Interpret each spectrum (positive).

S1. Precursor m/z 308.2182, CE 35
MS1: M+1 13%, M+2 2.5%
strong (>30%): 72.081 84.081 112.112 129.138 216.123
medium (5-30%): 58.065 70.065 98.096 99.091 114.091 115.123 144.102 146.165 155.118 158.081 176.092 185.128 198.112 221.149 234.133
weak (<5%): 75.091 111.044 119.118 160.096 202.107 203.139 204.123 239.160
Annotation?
Ion C13H30N3O5+, likely [M+H]+ of C13H29N3O5; structure open. Likely class: Organooxygen compounds. Elutes at 57 s.
Peaks: m/z 234.133 C10H20NO5+ (loss of C3H10N2); m/z 221.149 C9H21N2O4+ (loss of C4H9NO); m/z 216.123 C10H18NO4+ (loss of C3H12N2O); m/z 198.112 C10H16NO3+; m/z 176.092 C7H14NO4+; m/z 158.081 C7H12NO3+; m/z 155.118 C8H15N2O+; m/z 146.165 C7H20N3+; m/z 144.102 C7H14NO2+; m/z 129.138 C7H17N2+; m/z 115.123 C6H15N2+; m/z 114.091 C6H12NO+; m/z 112.112 C7H14N+; m/z 111.044 C6H7O2+; m/z 99.091 C5H11N2+; m/z 98.096 C6H12N+; m/z 84.081 C5H10N+; m/z 72.081 C4H10N+; m/z 70.065 C4H8N+; m/z 58.065 C3H8N+

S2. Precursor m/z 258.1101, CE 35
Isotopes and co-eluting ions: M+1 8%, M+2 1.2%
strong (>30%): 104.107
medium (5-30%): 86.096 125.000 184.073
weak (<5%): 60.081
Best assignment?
C8H20NO6P, seen as [M+H]+. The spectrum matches Glycero-3-phosphocholine, C[N+](C)(C)CCOP(=O)([O-])OCC(O)CO (MSI level 2). (Lipids and lipid-like molecules / Glycerophospholipids). Elutes at 70 s.
Peaks: m/z 184.073 C5H15NO4P+ (loss of C3H6O2); m/z 125.000 C2H6O4P+; m/z 104.107 C5H14NO+; m/z 86.096 C5H12N+; m/z 60.081 C3H10N+

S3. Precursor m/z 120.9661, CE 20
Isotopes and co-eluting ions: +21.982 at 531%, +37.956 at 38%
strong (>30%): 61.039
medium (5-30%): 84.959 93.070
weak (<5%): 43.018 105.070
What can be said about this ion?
Unassigned. Elutes at 74 s.

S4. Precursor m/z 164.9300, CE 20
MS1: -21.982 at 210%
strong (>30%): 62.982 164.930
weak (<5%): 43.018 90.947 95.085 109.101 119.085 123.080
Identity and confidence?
Unknown. Elutes at 76 s.

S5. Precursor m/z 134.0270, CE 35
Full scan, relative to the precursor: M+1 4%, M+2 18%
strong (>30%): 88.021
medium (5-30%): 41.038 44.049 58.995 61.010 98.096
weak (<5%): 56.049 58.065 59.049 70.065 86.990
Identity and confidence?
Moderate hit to Thiazolidine-4-carboxylic acid, O=C(O)C1CSCN1; C4H7NO2S as [M+H]+. The formula is firmer than the structure. Compound class: Organic acids and derivatives / Carboxylic acids and derivatives. Elutes at 80 s.
Peaks: m/z 88.021 C3H6NS+ (loss of CH2O2); m/z 86.990 C3H3OS+ (loss of CH5NO); m/z 61.010 C2H5S+ (loss of C2H3NO2); m/z 58.995 C2H3S+ (loss of C2H5NO2); m/z 44.049 C2H6N+ (loss of C2H2O2S)

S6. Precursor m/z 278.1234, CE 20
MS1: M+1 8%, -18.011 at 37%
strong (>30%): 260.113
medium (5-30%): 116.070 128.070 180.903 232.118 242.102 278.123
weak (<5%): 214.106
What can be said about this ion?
Ion C11H20NO7+, likely [M+H]+ of C11H19NO7; structure open. Likely class: Carboxylic acids and derivatives. Elutes at 88 s.
Candidates for C11H19NO7 [M+H]+, with the chance of each: N-(1-Deoxy-1-fructosyl)proline, O=C(O)C1CCCN1CC1(O)OC(CO)C(O)C1O, p=27%; O=C(O)C1CCCN1CC1(O)OCC(O)C(O)C1O, p=16%; O=C(OCC1OC(O)C(O)C(O)C1O)C1CCCN1, p=4%; O=CC(O)C(O)C(O)C(O)CN1CCCC1C(=O)O (in silico), p=4%; other, p=49%
Peaks: m/z 278.123 C11H20NO7+ (precursor); m/z 260.113 C11H18NO6+ (loss of H2O); m/z 242.102 C11H16NO5+ (loss of 2 H2O); m/z 232.118 C10H18NO5+ (loss of CH2O2); m/z 128.070 C6H10NO2+; m/z 116.070 C5H10NO2+

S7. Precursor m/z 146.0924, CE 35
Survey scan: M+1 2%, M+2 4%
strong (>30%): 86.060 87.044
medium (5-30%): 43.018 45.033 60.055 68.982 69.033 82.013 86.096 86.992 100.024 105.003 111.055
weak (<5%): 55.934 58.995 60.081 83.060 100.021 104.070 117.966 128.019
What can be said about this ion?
C5H11N3O2, [M+H]+: 4-guanidinobutanoic acid or an isomer (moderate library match). N=C(N)NCCCC(=O)O. Belongs to Carboxylic acids and derivatives. Elutes at 91 s.
Peaks: m/z 111.055 C5H7N2O+ (loss of H2O + NH3); m/z 104.070 C4H10NO2+ (loss of CH2N2); m/z 87.044 C4H7O2+ (loss of CH5N3); m/z 86.060 C4H8NO+ (loss of CH4N2O); m/z 83.060 C4H7N2+ (loss of CH5NO2); m/z 69.033 C4H5O+ (loss of CH7N3O); m/z 45.033 C2H5O+; m/z 43.018 C2H3O+

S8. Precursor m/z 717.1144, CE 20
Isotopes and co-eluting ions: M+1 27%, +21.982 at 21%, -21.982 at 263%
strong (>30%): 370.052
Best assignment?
Ion formula C20H28N10NaO14P2+; adduct and structure open. Another ion of the same compound would help confirm this. Elutes at 99 s.

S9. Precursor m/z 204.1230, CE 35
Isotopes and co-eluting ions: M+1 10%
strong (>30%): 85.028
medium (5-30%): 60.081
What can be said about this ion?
Ion formula C9H18NO4+; adduct and structure open. Likely class: Carboxylic acids and derivatives. Elutes at 101 s.
Peaks: m/z 85.028 C4H5O2+; m/z 60.081 C3H10N+

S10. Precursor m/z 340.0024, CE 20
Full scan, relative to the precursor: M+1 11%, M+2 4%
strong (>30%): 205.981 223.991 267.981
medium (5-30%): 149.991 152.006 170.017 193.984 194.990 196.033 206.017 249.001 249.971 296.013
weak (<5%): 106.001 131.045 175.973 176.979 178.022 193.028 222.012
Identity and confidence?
Unknown. Elutes at 105 s.

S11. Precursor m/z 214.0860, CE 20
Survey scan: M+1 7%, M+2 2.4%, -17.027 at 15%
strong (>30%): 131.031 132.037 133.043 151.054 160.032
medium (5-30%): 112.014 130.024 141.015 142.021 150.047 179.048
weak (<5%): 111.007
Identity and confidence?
Unknown. Elutes at 110 s.

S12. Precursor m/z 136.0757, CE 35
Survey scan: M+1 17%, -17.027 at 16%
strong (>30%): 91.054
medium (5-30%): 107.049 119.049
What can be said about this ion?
Ion formula C8H10NO+; adduct and structure open. Likely class: Phenols. May be an in-source fragment. Elutes at 121 s.
Peaks: m/z 119.049 C8H7O+ (loss of NH3); m/z 107.049 C7H7O+ (loss of CH3N); m/z 91.054 C7H7+ (loss of CH3NO)

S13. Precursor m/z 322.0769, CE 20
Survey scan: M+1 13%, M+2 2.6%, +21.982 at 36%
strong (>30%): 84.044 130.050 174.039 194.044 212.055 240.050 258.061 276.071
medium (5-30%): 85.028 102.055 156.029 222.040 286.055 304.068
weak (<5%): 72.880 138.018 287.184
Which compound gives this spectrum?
Ion C11H16NO10+, likely [M+H]+ of C11H15NO10; structure open. Likely class: Carboxylic acids and derivatives. Elutes at 136 s.
Candidates for C11H15NO10 [M+H]+, with the chance of each: O=C(O)CCC(NC(=O)CC(O)(CC(=O)O)C(=O)O)C(=O)O, p=37%; O=C(O)CCC(NC(=O)C(O)(CC(=O)O)CC(=O)O)C(=O)O, p=11%; NC(CCC(=O)O)C(=O)OC(CC(=O)O)(CC(=O)O)C(=O)O, p=6%; other, p=46%
Peaks: m/z 286.055 C11H12NO8+ (loss of 2 H2O); m/z 276.071 C10H14NO8+ (loss of CH2O2); m/z 258.061 C10H12NO7+ (loss of CH2O2 + H2O); m/z 240.050 C10H10NO6+ (loss of CH6O4); m/z 222.040 C10H8NO5+; m/z 212.055 C9H10NO5+; m/z 194.044 C9H8NO4+; m/z 174.039 C6H8NO5+; m/z 156.029 C6H6NO4+; m/z 138.018 C6H4NO3+; m/z 130.050 C5H8NO3+; m/z 102.055 C4H8NO2+; m/z 85.028 C4H5O2+; m/z 84.044 C4H6NO+

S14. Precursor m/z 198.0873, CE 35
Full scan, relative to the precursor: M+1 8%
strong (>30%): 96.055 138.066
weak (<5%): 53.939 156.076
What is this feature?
Ion C8H12N3O3+, likely [M+H]+ of C8H11N3O3; structure open. Elutes at 139 s.
Candidates for C8H11N3O3 [M+H]+, with the chance of each: 3-(2-acetamido-1H-imidazol-5-yl)propanoic acid, CC(=O)Nc1ncc(CCC(=O)O)[nH]1, p=19%; CC(=O)Nc1nc[nH]c1CCC(=O)O (in silico), p=3%; other, p=78%
Peaks: m/z 138.066 C6H8N3O+ (loss of C2H4O2); m/z 96.055 C4H6N3+

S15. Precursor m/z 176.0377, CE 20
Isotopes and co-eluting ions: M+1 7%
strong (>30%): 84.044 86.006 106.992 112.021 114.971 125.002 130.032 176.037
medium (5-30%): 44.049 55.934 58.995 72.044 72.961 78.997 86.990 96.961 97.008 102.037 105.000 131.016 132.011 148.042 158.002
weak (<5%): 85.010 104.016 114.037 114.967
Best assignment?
Ion formula C6H10NO3S+; adduct and structure open. Likely class: Carboxylic acids and derivatives. Elutes at 163 s.
Candidates, with the chance of each: 2-acetyl-1,3-thiazolidine-4-carboxylic acid, CC(=O)C1NC(C(=O)O)CS1 as [M+H]+, p=35%; 2-(1,2-dihydroxyethyl)-1,3-thiazolidine-4-carboxylic acid, O=C(O)C1CSC(C(O)CO)N1 as [M+H-H2O]+, p=4%; O=CCC1NC(C(=O)O)CS1 as [M+H]+ (in silico), p=3%; other, p=58%
Peaks: m/z 176.037 C6H10NO3S+ (precursor); m/z 158.002 C6H6O3S+•; m/z 148.042 C5H10NO2S+ (loss of CO); m/z 132.011 C4H6NO2S+ (loss of C2H4O); m/z 131.016 C5H7O2S+ (loss of CH3NO); m/z 130.032 C5H8NOS+ (loss of CH2O2); m/z 114.971 C3HNO2S+•; m/z 114.037 C5H8NS+ (loss of CH2O3); m/z 112.021 C5H6NS+ (loss of CH2O2 + H2O); m/z 105.000 C3H5O2S+ (loss of C3H5NO); m/z 104.016 C3H6NOS+ (loss of C3H4O2); m/z 102.037 C4H8NS+ (loss of C2H2O3); m/z 86.990 C3H3OS+ (loss of C3H7NO2); m/z 86.006 C3H4NS+ (loss of C3H6O3); m/z 84.044 C4H6NO+ (loss of C2H4O2S); m/z 72.044 C3H6NO+; m/z 58.995 C2H3S+; m/z 44.049 C2H6N+

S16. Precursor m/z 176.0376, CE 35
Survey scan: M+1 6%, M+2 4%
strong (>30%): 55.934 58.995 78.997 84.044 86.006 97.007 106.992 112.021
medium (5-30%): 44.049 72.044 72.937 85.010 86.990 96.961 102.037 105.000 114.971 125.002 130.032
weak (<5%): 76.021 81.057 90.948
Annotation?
Ion formula C6H10NO3S+; adduct and structure open. Likely class: Carboxylic acids and derivatives. Elutes at 168 s.
Candidates for C6H9NO3S [M+H]+, with the chance of each: 2-acetyl-1,3-thiazolidine-4-carboxylic acid, CC(=O)C1NC(C(=O)O)CS1, p=18%; other, p=82%
Peaks: m/z 130.032 C5H8NOS+ (loss of CH2O2); m/z 112.021 C5H6NS+ (loss of CH2O2 + H2O); m/z 105.000 C3H5O2S+ (loss of C3H5NO); m/z 102.037 C4H8NS+ (loss of C2H2O3); m/z 86.990 C3H3OS+ (loss of C3H7NO2); m/z 86.006 C3H4NS+ (loss of C3H6O3); m/z 85.010 C4H5S+ (loss of C2H5NO3); m/z 84.044 C4H6NO+ (loss of C2H4O2S); m/z 76.021 C2H6NS+; m/z 72.044 C3H6NO+; m/z 58.995 C2H3S+; m/z 44.049 C2H6N+

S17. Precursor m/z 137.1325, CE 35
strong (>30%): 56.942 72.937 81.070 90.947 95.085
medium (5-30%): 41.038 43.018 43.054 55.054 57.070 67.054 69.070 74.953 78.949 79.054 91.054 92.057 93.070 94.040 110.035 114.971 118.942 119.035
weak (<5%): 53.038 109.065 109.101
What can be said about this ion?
Ion formula C10H17+; adduct and structure open. Elutes at 182 s.
Peaks: m/z 109.101 C8H13+ (loss of C2H4); m/z 95.085 C7H11+ (loss of C3H6); m/z 93.070 C7H9+ (loss of C3H8); m/z 81.070 C6H9+ (loss of C4H8); m/z 79.054 C6H7+ (loss of C4H10); m/z 69.070 C5H9+ (loss of C5H8); m/z 67.054 C5H7+ (loss of C5H10); m/z 57.070 C4H9+ (loss of C6H8); m/z 55.054 C4H7+ (loss of C6H10); m/z 43.054 C3H7+ (loss of C7H10); m/z 41.038 C3H5+ (loss of C7H12)

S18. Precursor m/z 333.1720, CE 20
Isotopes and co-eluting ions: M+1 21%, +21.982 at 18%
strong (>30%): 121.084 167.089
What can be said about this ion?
Unassigned. Elutes at 314 s.

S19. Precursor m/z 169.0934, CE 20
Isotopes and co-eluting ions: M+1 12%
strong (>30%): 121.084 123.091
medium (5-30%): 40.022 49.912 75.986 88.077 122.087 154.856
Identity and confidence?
Not annotated. Elutes at 319 s.

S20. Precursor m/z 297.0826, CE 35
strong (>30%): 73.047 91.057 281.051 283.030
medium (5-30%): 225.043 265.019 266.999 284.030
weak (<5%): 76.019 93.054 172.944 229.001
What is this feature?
Not annotated. Elutes at 447 s.

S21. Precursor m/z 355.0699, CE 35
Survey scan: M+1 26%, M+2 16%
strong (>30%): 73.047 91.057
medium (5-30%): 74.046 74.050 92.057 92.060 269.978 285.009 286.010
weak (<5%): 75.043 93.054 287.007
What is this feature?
Not annotated. Elutes at 464 s.

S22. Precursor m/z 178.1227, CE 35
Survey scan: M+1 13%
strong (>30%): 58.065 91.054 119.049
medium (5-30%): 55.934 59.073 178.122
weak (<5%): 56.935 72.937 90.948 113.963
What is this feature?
Ion formula C11H16NO+; adduct and structure open. Elutes at 510 s.
Candidates for C11H16NO [M]+, with the chance of each: trimethyl-(2-oxo-1-phenylethyl)azanium, C[N+](C)(C)C(C=O)c1ccccc1, p=9%; (4-formylphenyl)methyl-trimethylazanium, C[N+](C)(C)Cc1ccc(C=O)cc1, p=9%; trimethyl(phenacyl)azanium, C[N+](C)(C)CC(=O)c1ccccc1, p=7%; other, p=75%
Peaks: m/z 178.122 C11H16NO+ (precursor); m/z 119.049 C8H7O+ (loss of C3H9N); m/z 91.054 C7H7+ (loss of C4H9NO); m/z 58.065 C3H8N+

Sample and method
Species: Homo sapiens
Mass spectrometer: Thermo Orbitrap Fusion Lumos Tribrid
Material: CAR-T cells
Health: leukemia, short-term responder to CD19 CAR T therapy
Method: reversed-phase positive mode
Treatment: untreated control
Project: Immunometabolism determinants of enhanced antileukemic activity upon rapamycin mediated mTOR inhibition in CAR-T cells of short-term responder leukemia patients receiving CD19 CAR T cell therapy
